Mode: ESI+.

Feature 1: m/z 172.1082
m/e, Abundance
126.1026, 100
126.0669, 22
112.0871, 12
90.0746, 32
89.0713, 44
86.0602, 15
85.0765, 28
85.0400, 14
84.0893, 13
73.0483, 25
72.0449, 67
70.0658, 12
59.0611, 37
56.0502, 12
Likely formula C7H13N3O2 ([M+H]+, ion C7H14N3O2+). It comes off at 9.9 min.
Fragment ions: m/z 126.1026 C6H12N3+; m/z 126.0669 C5H8N3O+; m/z 112.0871 C5H10N3+; m/z 89.0713 C3H9N2O+; m/z 86.0602 C4H8NO+; m/z 85.0765 C4H9N2+; m/z 85.0400 C3H5N2O+; m/z 72.0449 C3H6NO+; m/z 70.0658 C4H8N+; m/z 59.0611 C2H7N2+; m/z 56.0502 C3H6N+

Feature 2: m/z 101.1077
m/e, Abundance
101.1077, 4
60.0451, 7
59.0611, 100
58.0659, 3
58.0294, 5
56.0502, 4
Likely formula C5H12N2 ([M+H]+, ion C5H13N2+). It comes off at 11.8 min.
Fragment ions: m/z 101.1077 C5H13N2+ (precursor); m/z 59.0611 C2H7N2+; m/z 56.0502 C3H6N+

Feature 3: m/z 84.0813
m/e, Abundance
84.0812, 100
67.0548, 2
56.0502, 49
Ion formula C5H10N+; adduct and structure open. It comes off at 8.3 min.
Structure candidates for C5H9N [M+H]+, most likely first: 0.16 Pentanenitrile, CCCCC#N; 0.04 2-methyl-3-methylideneazetidine, C=C1CNC1C; 0.80 not listed
Fragment ions: m/z 84.0812 C5H10N+ (precursor); m/z 67.0548 C5H7+; m/z 56.0502 C3H6N+

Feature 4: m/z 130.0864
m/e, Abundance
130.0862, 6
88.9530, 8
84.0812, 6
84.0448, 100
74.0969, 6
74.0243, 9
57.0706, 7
Ion formula C6H12NO2+; adduct and structure open. It comes off at 7.4 min.
Fragment ions: m/z 130.0862 C6H12NO2+ (precursor); m/z 84.0812 C5H10N+; m/z 84.0448 C4H6NO+; m/z 74.0969 C4H12N+; m/z 74.0243 C2H4NO2+; m/z 57.0706 C4H9+

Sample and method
Instrument: Q Exactive Plus
State: CA
Method: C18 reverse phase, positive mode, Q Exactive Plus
Material: backyard soil
Extract: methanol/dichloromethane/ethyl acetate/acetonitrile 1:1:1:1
Setting: city: Rio Linda
Project: Universtiy of Oklahoma USA soils 2019
MassIVE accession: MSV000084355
